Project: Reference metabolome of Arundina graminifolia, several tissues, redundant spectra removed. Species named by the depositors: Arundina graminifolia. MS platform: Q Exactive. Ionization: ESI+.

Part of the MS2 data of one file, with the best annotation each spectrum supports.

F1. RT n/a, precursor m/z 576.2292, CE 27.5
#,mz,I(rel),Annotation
1,55.019,52,C3H3O+
2,55.055,32,
3,57.034,130,C3H5O+
4,61.029,35,
5,69.034,166,C4H5O+
6,70.066,34,
7,71.050,573,C4H7O+
8,73.029,42,C3H5O2+
9,81.034,187,C5H5O+
10,83.050,149,C5H7O+
11,85.029,1000,C4H5O2+
12,86.097,37,
13,87.008,165,C3H3O3+
14,95.050,40,C6H7O+
15,97.029,165,C5H5O2+
16,99.045,96,C5H7O2+
17,103.040,50,C4H7O3+
18,105.019,171,C3H5O4+
19,107.050,36,
20,109.029,201,C6H5O2+
21,111.044,163,C6H7O2+
22,127.039,343,C6H7O3+
23,129.055,231,C6H9O3+
24,137.060,43,C8H9O2+
25,145.050,124,C6H9O4+
26,147.029,34,
27,147.065,95,C6H11O4+
28,151.039,35,
29,159.029,60,C6H7O5+
30,164.092,62,C6H14NO4+
31,189.039,58,C7H9O6+
32,189.091,51,C12H13O2+
33,213.040,45,C9H9O6+
34,231.050,88,C9H11O7+
35,237.076,74,C12H13O5+
36,255.084,52,
Call: C25H38NO14+; most likely C25H34O14 as [M+NH4]+. No structure assigned. Estimated probability 0.99.

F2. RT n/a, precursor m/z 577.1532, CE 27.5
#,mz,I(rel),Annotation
1,53.039,45,C4H5+
2,55.055,25,
3,81.034,254,C5H5O+
4,85.029,24,
5,91.055,20,
6,97.029,130,C5H5O2+
7,107.050,30,
8,109.029,733,C6H5O2+
9,125.021,27,
10,127.039,361,C6H7O3+
11,169.050,162,C8H9O4+
12,191.032,42,C8H8NaO4+
13,211.060,35,
14,233.042,56,C10H10NaO5+
15,247.034,22,
16,247.058,285,C11H12NaO5+
17,251.053,245,C10H12NaO6+
18,293.064,174,C12H14NaO7+
19,311.074,101,C12H16NaO8+
20,353.085,745,C14H18NaO9+
21,371.095,1000,C14H20NaO10+
22,517.130,23,
23,577.152,776,C25H30NaO14+ (precursor)
Call: C25H30NaO14+; most likely C25H30O14 as [M+Na]+. No structure assigned. Estimated probability 0.99.
Candidates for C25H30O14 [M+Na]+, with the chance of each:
CC(=O)OCC1OC(OC(CC(=O)O)(Cc2ccccc2)C(=O)O)C(OC(C)=O)C(OC(C)=O)C1OC(C)=O (in silico) (0.05)
COc1cc(C=CC(=O)O)cc(OC)c1OC1OC(COC(C)=O)C(OC(C)=O)C(OC(C)=O)C1OC(C)=O (0.04)
COC(=O)C1=COC(OC2OC(COC(C)=O)C(OC(C)=O)C(OC(C)=O)C2OC(C)=O)C2C(C=O)=CCC12 (in silico) (0.03)
something else (0.88)

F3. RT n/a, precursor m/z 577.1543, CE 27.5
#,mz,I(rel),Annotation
1,121.029,411,C7H5O2+
2,203.034,190,C11H7O4+
3,295.060,1000,C17H11O5+
4,307.060,485,C18H11O5+
5,308.068,191,C18H12O5+•
6,309.075,137,
7,321.076,454,C19H13O5+
8,322.083,185,
9,325.070,942,C18H13O6+
10,333.075,152,
11,335.091,222,
12,337.071,302,C19H13O6+
13,347.092,159,C21H15O5+
14,349.071,473,C20H13O6+
15,351.086,369,C20H15O6+
16,361.070,249,
17,363.086,111,
18,365.102,124,C21H17O6+
19,375.087,166,
20,379.081,825,C21H15O7+ (loss of C6H14O7)
21,391.081,322,
22,403.081,305,
23,409.092,491,C22H17O8+ (loss of C5H12O6)
24,421.092,261,
25,427.103,528,C22H19O9+ (loss of C5H10O5)
26,439.102,279,C23H19O9+ (loss of C4H10O5)
27,457.113,786,C23H21O10+ (loss of C4H8O4)
28,463.102,106,C25H19O9+ (loss of C2H10O5)
29,481.113,503,C25H21O10+ (loss of C2H8O4)
30,499.124,283,C25H23O11+ (loss of C2H6O3)
31,505.113,106,C27H21O10+ (loss of H8O4)
32,511.124,281,C26H23O11+ (loss of CH6O3)
33,523.124,300,C27H23O11+ (loss of 3 H2O)
34,541.134,343,C27H25O12+ (loss of 2 H2O)
35,559.145,257,C27H27O13+ (loss of H2O)
36,577.156,121,C27H29O14+ (precursor)
Call: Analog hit: Vicenin 2 | O=c1cc(-c2ccc(O)cc2)oc2c(C3OC(CO)C(O)C(O)C3O)c(O)c(C3OC(CO)C(O)C(O)C3O)c(O)c12 | [M+H]+ | delta -18.0106 | -H2O. Ion formula C27H29O14+. Probably water lost: an anhydro form, or an in-source dehydration ion of the same compound; the site is not known. Treat the relationship as a lead only.

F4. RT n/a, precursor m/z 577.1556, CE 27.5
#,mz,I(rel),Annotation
1,59.050,155,
2,69.034,26,C4H5O+
3,70.066,22,
4,71.050,46,C4H7O+
5,73.029,52,
6,81.034,27,
7,85.029,62,C4H5O2+
8,97.029,21,C5H5O2+
9,100.113,31,
10,101.060,29,
11,107.049,24,
12,109.029,36,
13,121.029,25,C7H5O2+
14,127.039,42,C6H7O3+
15,129.055,176,C6H9O3+
16,147.044,24,
17,153.018,20,C7H5O4+
18,167.070,23,
19,207.066,28,
20,287.055,1000,C15H11O6+
Call: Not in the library, but it fragments like kaempferol-3-O-rutinoside (CC1OC(OCC2OC(Oc3c(-c4ccc(O)cc4)oc4cc(O)cc(O)c4c3=O)C(O)C(O)C2O)C(O)C(O)C1O) offset by -18.0106 = -H2O. Ion formula C27H29O14+. The formula is firmer than the structure.

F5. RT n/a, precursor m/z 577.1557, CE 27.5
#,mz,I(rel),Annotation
1,70.066,97,
2,85.029,75,C4H5O2+
3,119.050,89,
4,121.029,288,C7H5O2+
5,203.034,100,C11H7O4+
6,283.060,95,C16H11O5+
7,295.060,1000,C17H11O5+
8,296.066,80,
9,297.076,83,C17H13O5+
10,307.060,390,C18H11O5+
11,309.075,85,
12,321.076,214,C19H13O5+
13,322.084,75,
14,325.071,999,C18H13O6+
15,335.093,182,C20H15O5+
16,337.071,170,C19H13O6+
17,347.091,114,
18,349.071,275,C20H13O6+
19,361.070,209,
20,365.103,140,C21H17O6+
21,379.082,201,C21H15O7+ (loss of C6H14O7)
22,391.081,321,
23,403.081,289,
24,409.092,525,C22H17O8+ (loss of C5H12O6)
25,421.093,348,
26,427.104,488,C22H19O9+ (loss of C5H10O5)
27,439.103,253,C23H19O9+ (loss of C4H10O5)
28,457.114,684,C23H21O10+ (loss of C4H8O4)
29,481.112,81,
30,505.115,124,C27H21O10+ (loss of H8O4)
31,511.125,259,C26H23O11+ (loss of CH6O3)
32,523.124,356,C27H23O11+ (loss of 3 H2O)
33,529.137,93,C26H25O12+ (loss of CH4O2)
34,541.134,346,C27H25O12+ (loss of 2 H2O)
35,559.146,275,C27H27O13+ (loss of H2O)
36,577.156,137,C27H29O14+ (precursor)
Call: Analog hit: Vicenin 2 | O=c1cc(-c2ccc(O)cc2)oc2c(C3OC(CO)C(O)C(O)C3O)c(O)c(C3OC(CO)C(O)C(O)C3O)c(O)c12 | [M+H]+ | delta -18.0106 | -H2O. That gives C27H29O14+. Most simply water lost: an anhydro form, or an in-source dehydration ion of the same compound, position undetermined. The link is tentative.

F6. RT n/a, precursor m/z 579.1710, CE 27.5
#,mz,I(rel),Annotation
1,53.040,117,C4H5+
2,55.019,26,
3,69.034,173,C4H5O+
4,71.050,35,
5,79.055,25,
6,81.034,684,C5H5O+
7,85.029,184,C4H5O2+
8,91.055,881,C7H7+
9,97.029,194,C5H5O2+
10,99.045,204,C5H7O2+
11,109.029,629,C6H5O2+
12,111.044,26,
13,115.055,64,C9H7+
14,117.070,59,C9H9+
15,127.039,1000,C6H7O3+
16,133.065,66,C9H9O+
17,143.049,53,C10H7O+
18,145.050,56,C6H9O4+
19,145.065,33,
20,161.060,422,C10H9O2+
21,169.049,110,C8H9O4+
22,171.044,136,C11H7O2+
23,179.070,91,C10H11O3+
24,187.060,126,C8H11O5+
25,189.055,24,
26,221.081,39,
27,223.075,26,
28,229.071,97,C10H13O6+
29,271.082,25,
30,287.091,26,
31,305.102,43,
32,315.085,28,
33,333.097,65,C17H17O7+
34,419.118,25,
35,561.159,35,
36,579.173,32,C27H31O14+ (precursor)
Call: C27H31O14+; most likely C27H30O14 as [M+H]+. No structure assigned. Estimated probability 0.75.

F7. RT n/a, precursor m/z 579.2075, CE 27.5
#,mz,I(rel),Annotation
1,55.055,24,
2,57.034,70,C3H5O+
3,69.034,53,C4H5O+
4,71.050,376,C4H7O+
5,75.045,35,
6,81.034,26,
7,83.050,50,C5H7O+
8,85.029,547,C4H5O2+
9,87.045,20,
10,97.029,31,
11,99.045,20,
12,109.029,26,
13,111.045,34,
14,127.039,41,C6H7O3+
15,129.055,148,C6H9O3+
16,147.044,20,
17,147.065,39,
18,152.062,20,
19,165.070,81,C13H9+
20,167.070,33,
21,167.086,44,C13H11+
22,182.073,31,
23,193.064,49,C14H9O+
24,194.073,96,
25,195.080,24,
26,197.096,22,
27,210.067,67,
28,225.091,400,C15H13O2+
29,240.077,20,
30,253.086,593,C16H13O3+
31,256.073,20,
32,271.097,1000,C16H15O4+
33,272.103,66,
34,295.096,34,
35,313.108,23,
36,337.106,20,
Call: Composition C28H35O13+; not identified further. Estimated probability 0.98.

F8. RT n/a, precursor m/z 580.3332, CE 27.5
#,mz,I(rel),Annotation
1,55.055,93,C4H7+
2,57.034,69,C3H5O+
3,61.029,70,C2H5O2+
4,67.055,181,C5H7+
5,69.034,184,C4H5O+
6,69.071,99,C5H9+
7,70.066,61,
8,71.055,52,
9,71.059,53,
10,79.055,120,C6H7+
11,81.034,66,C5H5O+
12,81.071,478,C6H9+
13,85.029,1000,C4H5O2+
14,91.055,229,C7H7+
15,93.071,346,C7H9+
16,95.086,577,C7H11+
17,97.029,290,C5H5O2+
18,105.070,525,C8H9+
19,107.086,451,C8H11+
20,109.029,101,C6H5O2+
21,109.102,504,C8H13+
22,119.086,418,C9H11+
23,121.101,204,C9H13+
24,123.117,104,C9H15+
25,127.039,272,C6H7O3+
26,133.102,284,C10H13+
27,135.117,143,C10H15+
28,145.039,51,
29,145.050,361,C6H9O4+
30,147.117,468,C11H15+
31,149.132,54,C11H17+
32,161.133,149,C12H17+
33,163.060,129,C6H11O5+
34,175.148,76,C13H19+
35,203.180,758,C15H23+
36,221.190,64,C15H25O+
Call: C27H50NO12+; most likely C27H46O12 as [M+NH4]+. No structure assigned. Class: Prenol lipids. Estimated probability 0.97.
